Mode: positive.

{"spectrum_id": "F1", "precursor_mz": 261.1231, "charge": "1+", "mass": [120.0800, 129.1027, 130.0651, 144.0803, 145.0859, 146.0604, 156.0834, 168.0794, 170.0939, 188.0737, 188.1069, 214.0857, 243.1111, 261.1219], "intensity": [2517, 1898, 1788, 10000, 1678, 1935, 2482, 3613, 7700, 2883, 5439, 2957, 4817, 5547], "ann": ["", "C6H13N2O+", "C9H8N+", "C10H10N+", "", "C9H8NO+", "", "C12H10N+ (loss of C2H7NO3)", "", "", "C12H14NO+ (loss of C2H3NO2)", "C13H12NO2+ (loss of CH5NO)", "C14H15N2O2+ (loss of H2O)", "C14H17N2O3+ (precursor)"]}
-> Ion C14H17N2O3+, likely [M+H]+ of C14H16N2O3; structure open. tR 117 s.
Ranked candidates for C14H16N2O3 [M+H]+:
  CC1(CO)NC(C(=O)O)Cc2c1[nH]c1ccccc21 12%
  CC(O)C1NC(C(=O)O)Cc2c1[nH]c1ccccc21 (in silico) 7%
  O=C(O)C1Cc2c([nH]c3ccccc23)C(CCO)N1 (in silico) 3%
  something else 78%

{"spectrum_id": "F2", "precursor_mz": 288.1921, "charge": "1+", "mass": [84.0793, 86.0960, 120.0805, 129.1015, 130.0624, 130.1051, 132.1023, 143.1183, 157.0981, 171.1111, 175.1055, 229.0993, 245.1315, 288.1941], "intensity": [442, 10000, 1362, 6763, 1986, 1181, 1478, 797, 2791, 1210, 1782, 420, 623, 840], "ann": ["", "C5H12N+", "", "C6H13N2O+", "", "", "C6H14NO2+", "C7H15N2O+", "", "C8H15N2O2+", "", "", "", "C13H26N3O4+ (precursor)"]}
-> Ion C13H26N3O4+, likely [M+H]+ of C13H25N3O4; structure open. tR 126 s.
Ranked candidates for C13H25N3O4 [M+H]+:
  Gly-Val-Leu, CC(C)CC(NC(=O)C(NC(=O)CN)C(C)C)C(=O)O 10%
  Gly-Leu-Val, CC(C)CC(NC(=O)CN)C(=O)NC(C(=O)O)C(C)C 8%
  Leu-Gly-Val, CC(C)CC(N)C(=O)NCC(=O)NC(C(=O)O)C(C)C 7%
  Gly-Ile-Val, CCC(C)C(NC(=O)CN)C(=O)NC(C(=O)O)C(C)C 6%
  Gly-Val-Ile, CCC(C)C(NC(=O)C(NC(=O)CN)C(C)C)C(=O)O 5%
  something else 64%

{"spectrum_id": "F3", "precursor_mz": 243.1329, "charge": "1+", "mass": [84.0437, 84.0791, 86.0951, 129.0667, 130.0642, 150.0565, 161.0127, 167.0719, 168.0806, 169.0907, 197.1289, 198.1333, 225.1219, 243.1317], "intensity": [3333, 1884, 3406, 2283, 1594, 1666, 978, 1268, 1848, 1884, 10000, 4529, 4385, 1449], "ann": ["C4H6NO+", "", "C5H12N+", "C5H9N2O2+", "C9H8N+", "", "", "", "", "", "C10H17N2O2+ (loss of CH2O2)", "", "C11H17N2O3+ (loss of H2O)", "C11H19N2O4+ (precursor)"]}
-> Ion C11H19N2O4+, likely [M+H]+ of C11H18N2O4; structure open. Class: Carboxylic acids and derivatives. tR 113 s.
Ranked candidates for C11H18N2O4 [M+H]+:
  Pyroglutamylleucine, CC(C)CC(NC(=O)C1CCC(=O)N1)C(=O)O 38%
  PyroglutamylIsoleucine, CCC(C)C(NC(=O)C1CCC(=O)N1)C(=O)O 9%
  something else 53%

{"spectrum_id": "F4", "precursor_mz": 385.2443, "charge": "1+", "mass": [86.0592, 86.0947, 98.0609, 124.0747, 169.1328, 183.1488, 184.1510, 189.1226, 197.1264, 211.1449, 286.1770, 287.1821, 310.2100, 385.2449], "intensity": [897, 2073, 1443, 1212, 2522, 2134, 1030, 1660, 3406, 1625, 10000, 1212, 836, 6631], "ann": ["C4H8NO+", "", "C5H8NO+", "C7H10NO+", "C9H17N2O+", "C10H19N2O+", "", "C8H17N2O3+", "C10H17N2O2+", "C11H19N2O2+", "", "", "C16H28N3O3+ (loss of C2H5NO2)", "C18H33N4O5+ (precursor)"]}
-> Ion C18H33N4O5+, likely [M+H]+ of C18H32N4O5; structure open. Class: Polypeptides. tR 126 s.
Ranked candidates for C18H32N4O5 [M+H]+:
  CC(C)CC(NC(=O)C1CCCN1C(=O)C(N)C(C)C)C(=O)NCC(=O)O (in silico) 15%
  CCC(C)C(NC(=O)C1CCCN1C(=O)C(N)C(C)C)C(=O)NCC(=O)O (in silico) 4%
  something else 81%

{"spectrum_id": "F5", "precursor_mz": 231.1124, "charge": "1+", "mass": [130.0644, 143.0715, 144.0803, 154.0656, 156.0804, 157.0866, 158.0957, 159.1001, 167.0743, 168.0800, 188.0695, 214.0863, 215.0885, 231.1125], "intensity": [1464, 1973, 574, 599, 639, 653, 10000, 834, 570, 1346, 1987, 4146, 627, 3501], "ann": ["C9H8N+ indolylmethyl (quinolinium)", "C10H9N+•", "C10H10N+ (loss of C3H5NO2)", "C11H8N+ (loss of C2H7NO2)", "C11H10N+ (loss of C2H5NO2)", "", "C11H12N+ (loss of C2H3NO2)", "", "", "C12H10N+ (loss of CH5NO2)", "C11H10NO2+ (loss of C2H5N)", "C13H12NO2+ (loss of NH3)", "", "C13H15N2O2+ (precursor)"]}
-> [M+H]+, C13H14N2O2, CC1NC(C(=O)O)Cc2c1[nH]c1ccccc21, Tetrahydroharman-3-carboxylic acid [level 2]. tR 102 s.

{"spectrum_id": "F6", "precursor_mz": 429.2720, "charge": "1+", "mass": [86.0604, 86.0953, 101.0720, 199.1797, 203.1026, 204.1068, 227.1761, 250.0945, 367.1869, 416.2205], "intensity": [692, 3010, 458, 1401, 10000, 1653, 614, 415, 779, 441], "ann": ["C4H8NO+", "C5H12N+", "", "C11H23N2O+", "C8H15N2O4+", "", "C12H23N2O2+", "", "", ""]}
-> Ion C20H37N4O6+, likely [M+H]+ of C20H36N4O6; structure open. tR 123 s.

{"spectrum_id": "F7", "precursor_mz": 231.1124, "charge": "1+", "mass": [130.0649, 143.0726, 144.0814, 146.0589, 154.0637, 156.0796, 157.0871, 158.0959, 159.0995, 168.0809, 188.0694, 214.0864, 215.0897, 231.1118], "intensity": [1432, 1721, 663, 514, 608, 501, 583, 10000, 1247, 1543, 1884, 4282, 810, 4111], "ann": ["C9H8N+ indolylmethyl (quinolinium)", "C10H9N+•", "C10H10N+ (loss of C3H5NO2)", "C9H8NO+ (loss of C4H7NO)", "C11H8N+ (loss of C2H7NO2)", "C11H10N+ (loss of C2H5NO2)", "", "C11H12N+ (loss of C2H3NO2)", "", "C12H10N+ (loss of CH5NO2)", "C11H10NO2+ (loss of C2H5N)", "C13H12NO2+ (loss of NH3)", "", "C13H15N2O2+ (precursor)"]}
-> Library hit: Tetrahydroharman-3-carboxylic acid; C13H14N2O2; [M+H]+; CC1NC(C(=O)O)Cc2c1[nH]c1ccccc21. Class: Alkaloids and derivatives / Harmala alkaloids. tR 103 s.

{"spectrum_id": "F8", "precursor_mz": 227.1388, "charge": "1+", "mass": [86.0591, 86.0958, 94.0347, 114.0547, 114.0888, 117.0163, 136.1124, 143.0704, 169.0563, 170.0669, 170.1709, 181.1024, 199.1436, 227.1395], "intensity": [1915, 4050, 335, 1201, 459, 309, 494, 415, 318, 1262, 318, 318, 2172, 10000], "ann": ["C4H8NO+", "C5H12N+", "", "C5H8NO2+", "", "", "C9H14N+ (loss of C2H5NO3)", "", "", "", "", "", "C10H19N2O2+ (loss of CO)", "C11H19N2O3+ (precursor)"]}
-> C11H18N2O3, [M+H]+: cyclo(L-Leu-L-4-Hyp) or an isomer (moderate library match). CC(C)CC1NC(=O)C2CC(O)CN2C1=O. Class: Organic acids and derivatives > Carboxylic acids and derivatives. tR 102 s.

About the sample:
Organism listed for the study: Homo sapiens
Acquired on: maXis
Study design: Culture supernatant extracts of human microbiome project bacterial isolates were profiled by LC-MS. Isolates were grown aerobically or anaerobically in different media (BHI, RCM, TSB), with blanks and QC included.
Sample metadata: method: C18 reverse phase, positive ESI, maXis Impact HD; setting: aerobic; strain: Escherichia coli MS 115-1; material: culture supernatant; extract: SPE, 100% methanol elution; medium: reinforced clostridial medium
Dataset: HMP cultures full set
Accession: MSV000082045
